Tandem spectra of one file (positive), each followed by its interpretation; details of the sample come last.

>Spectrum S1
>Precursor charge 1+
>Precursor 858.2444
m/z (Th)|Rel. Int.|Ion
69.0342|7|C4H5O+
89.0390|5|C7H5+
117.0337|14|C8H5O+
127.0390|3|
135.0440|7|C8H7O2+
145.0283|49|C9H5O2+
149.0596|5|C9H9O2+
150.0547|2|
163.0388|46|C9H7O3+
177.0545|100|C10H9O3+
196.0603|2|
321.0965|5|C16H17O7+
325.0914|5|C15H17O8+
339.1072|31|C16H19O8+
358.0907|3|
Call: Ion formula C40H44NO20+; adduct and structure open. Likely class: Indoles and derivatives. (p = 0.99). Collision energy 27.5.

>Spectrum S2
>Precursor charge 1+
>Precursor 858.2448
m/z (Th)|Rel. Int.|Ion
69.0343|6|C4H5O+
89.0391|5|C7H5+
117.0338|9|C8H5O+
127.0391|3|
135.0441|11|C8H7O2+
145.0284|24|C9H5O2+
163.0390|100|C9H7O3+
177.0547|32|C10H9O3+
307.0811|4|C15H15O7+
325.0917|24|C15H17O8+
339.1080|2|
Call: Ion formula C40H44NO20+; adduct and structure open. (p = 0.99). Collision energy 27.5.

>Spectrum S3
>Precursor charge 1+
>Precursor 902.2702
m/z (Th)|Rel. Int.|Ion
69.0343|8|C4H5O+
89.0391|3|
91.0548|14|C7H7+
117.0338|7|C8H5O+
119.0494|26|C8H7O+
127.0391|4|
145.0284|24|C9H5O2+
147.0440|25|C9H7O2+
149.0598|3|
157.0397|2|
175.0390|49|C10H7O3+
177.0546|55|C10H9O3+
207.0651|100|C11H11O4+
351.1073|8|C17H19O8+
369.1178|30|C17H21O9+
372.1075|5|C19H18NO7+
Call: Ion formula C42H48NO21+; adduct and structure open. (p = 0.99). Collision energy 27.5.

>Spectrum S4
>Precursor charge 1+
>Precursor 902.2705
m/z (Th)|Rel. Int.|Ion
69.0343|7|C4H5O+
91.0548|12|C7H7+
117.0338|6|C8H5O+
119.0493|24|C8H7O+
127.0391|3|
145.0284|18|C9H5O2+
147.0440|23|C9H7O2+
149.0598|3|
157.0396|2|
175.0390|49|C10H7O3+
177.0546|39|C10H9O3+
207.0652|100|C11H11O4+
351.1075|8|C17H19O8+
369.1178|43|C17H21O9+
372.1078|4|C19H18NO7+
Call: Ion formula C42H48NO21+; adduct and structure open. (p = 0.99). Collision energy 27.5.

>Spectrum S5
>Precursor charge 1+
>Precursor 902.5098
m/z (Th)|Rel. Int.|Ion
67.0550|31|C5H7+
69.0707|10|C5H9+
79.0549|27|C6H7+
81.0705|31|C6H9+
83.0860|8|C6H11+
91.0547|11|C7H7+
93.0704|38|C7H9+
95.0497|5|C6H7O+
95.0860|41|C7H11+
105.0702|8|C8H9+
107.0496|5|C7H7O+
107.0858|25|C8H11+
109.1015|10|C8H13+
117.0700|7|C9H9+
119.0857|11|C9H11+
121.1013|16|C9H13+
131.0857|4|C10H11+
133.1014|5|C10H13+
135.1168|35|C10H15+
145.1011|21|C11H13+
163.1117|41|C11H15O+
181.1221|8|C11H17O2+
227.1275|49|C12H19O4+
261.2208|8|C18H29O+
283.1537|52|C15H23O5+
335.2577|100|C21H35O3+
543.3678|94|C33H51O6+
544.3708|4|
Call: Likely formula C45H72O17 ([M+NH4]+, ion C45H76NO17+). (p = 0.93). Collision energy 27.5.

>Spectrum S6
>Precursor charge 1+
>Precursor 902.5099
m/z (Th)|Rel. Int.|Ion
67.0551|31|C5H7+
69.0706|9|C5H9+
79.0549|30|C6H7+
81.0705|33|C6H9+
83.0862|9|C6H11+
91.0547|13|C7H7+
93.0704|40|C7H9+
95.0496|6|C6H7O+
95.0860|41|C7H11+
105.0702|10|C8H9+
107.0496|7|C7H7O+
107.0859|26|C8H11+
109.1014|9|C8H13+
117.0701|9|C9H9+
119.0859|10|C9H11+
121.0650|5|C8H9O+
121.1014|19|C9H13+
133.1014|5|C10H13+
135.1170|39|C10H15+
145.1011|24|C11H13+
163.1118|50|C11H15O+
181.1222|7|C11H17O2+
227.1278|62|C12H19O4+
261.2212|8|C18H29O+
283.1539|100|C15H23O5+
335.2580|77|C21H35O3+
543.3682|86|C33H51O6+
544.3708|6|
Call: Likely formula C45H72O17 ([M+NH4]+, ion C45H76NO17+). (p = 0.93). Collision energy 27.5.

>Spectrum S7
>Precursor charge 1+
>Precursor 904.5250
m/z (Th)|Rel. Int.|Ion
67.0551|21|C5H7+
69.0707|5|C5H9+
79.0549|15|C6H7+
81.0342|29|C5H5O+
81.0705|21|C6H9+
83.0498|7|C5H7O+
83.0861|12|C6H11+
85.0290|13|C4H5O2+
91.0547|15|C7H7+
93.0704|17|C7H9+
95.0497|11|C6H7O+
95.0860|16|C7H11+
105.0703|12|C8H9+
107.0859|9|C8H11+
119.0857|9|C9H11+
121.1015|8|C9H13+
131.0857|6|C10H11+
133.1013|6|C10H13+
147.1168|7|C11H15+
157.1013|5|C12H13+
175.1114|5|C12H15O+
193.1224|21|C12H17O2+
211.1328|33|C12H19O3+
267.1581|5|
285.1695|32|C15H25O5+
335.2577|32|C21H35O3+
527.3728|8|C33H51O5+
545.3834|100|C33H53O6+
Call: Likely formula C45H74O17 ([M+NH4]+, ion C45H78NO17+). (p = 0.97). Collision energy 27.5.

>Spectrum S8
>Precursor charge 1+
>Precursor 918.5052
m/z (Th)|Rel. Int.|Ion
67.0550|43|C5H7+
69.0705|11|C5H9+
79.0549|34|C6H7+
81.0705|48|C6H9+
83.0863|14|C6H11+
85.0290|16|C4H5O2+
91.0547|39|C7H7+
93.0704|44|C7H9+
95.0495|10|C6H7O+
95.0860|38|C7H11+
99.0079|13|C4H3O3+
105.0704|27|C8H9+
107.0859|23|C8H11+
109.1012|18|C8H13+
119.0857|18|C9H11+
121.1014|19|C9H13+
131.0855|10|C10H11+
133.1014|39|C10H13+
135.1163|11|C10H15+
161.0964|17|C11H13O+
189.0909|10|C12H13O2+
225.1114|10|
261.2210|18|C18H29O+
299.1487|85|C15H23O6+
335.2576|100|C21H35O3+
541.3551|20|
559.3629|64|C33H51O7+
703.4090|15|
Call: Likely formula C45H72O18 ([M+NH4]+, ion C45H76NO18+). (p = 0.90). Collision energy 27.5.

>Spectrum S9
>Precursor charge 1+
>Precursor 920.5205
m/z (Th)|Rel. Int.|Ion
67.0550|45|C5H7+
69.0706|18|C5H9+
79.0549|30|C6H7+
81.0705|41|C6H9+
83.0862|11|C6H11+
85.0290|11|C4H5O2+
91.0547|32|C7H7+
93.0704|35|C7H9+
95.0860|28|C7H11+
97.0288|10|C5H5O2+
105.0703|25|C8H9+
107.0859|23|C8H11+
109.1014|22|C8H13+
117.0698|10|C9H9+
119.0857|21|C9H11+
121.1014|16|C9H13+
131.0857|16|C10H11+
133.1011|22|C10H13+
135.1166|15|C10H15+
145.1012|16|C11H13+
147.1168|10|C11H15+
283.1535|19|C15H23O5+
315.2310|10|
335.2577|10|C21H35O3+
451.3209|11|C30H43O3+
525.3569|24|
543.3675|100|C33H51O6+
561.3779|35|C33H53O7+
Call: Likely formula C45H74O18 ([M+NH4]+, ion C45H78NO18+). (p = 0.94). Collision energy 27.5.

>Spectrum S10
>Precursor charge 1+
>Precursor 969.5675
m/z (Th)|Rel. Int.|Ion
67.0550|3|
69.0706|3|
71.0863|11|C5H11+
81.0706|5|C6H9+
83.0861|4|C6H11+
85.1018|8|C6H13+
95.0861|9|C7H11+
97.1017|2|
98.9847|4|
109.1016|4|C8H13+
313.2736|100|C19H37O3+
449.2671|2|
Call: Ion formula C44H91O18P2+; adduct and structure open. (p = 0.92). Collision energy 27.5.

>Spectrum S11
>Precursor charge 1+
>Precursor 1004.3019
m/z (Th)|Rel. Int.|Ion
89.0391|4|
117.0337|10|C8H5O+
119.0493|6|C8H7O+
145.0284|34|C9H5O2+
147.0440|31|C9H7O2+
149.0596|3|
177.0545|100|C10H9O3+
321.0966|5|C16H17O7+
339.1072|11|C16H19O8+
342.0969|6|C18H16NO6+
501.1600|8|C22H29O13+
Call: Ion formula C46H54NO24+; adduct and structure open. (p = 1.00). Collision energy 27.5.

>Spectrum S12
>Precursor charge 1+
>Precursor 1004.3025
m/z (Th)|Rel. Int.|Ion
85.0290|2|
89.0391|5|C7H5+
91.0547|4|
117.0337|13|C8H5O+
119.0493|9|C8H7O+
145.0284|41|C9H5O2+
147.0440|48|C9H7O2+
149.0597|5|C9H9O2+
177.0546|100|C10H9O3+
321.0968|4|C16H17O7+
339.1074|9|C16H19O8+
342.0970|8|C18H16NO6+
501.1601|4|
Call: Ion formula C46H54NO24+; adduct and structure open. (p = 1.00). Collision energy 27.5.

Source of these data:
Species named by the depositors: Portulaca oleracea
Mass spectrometer: Q Exactive
Dataset: Reference metabolome of Portulaca oleracea, several tissues, redundant spectra removed
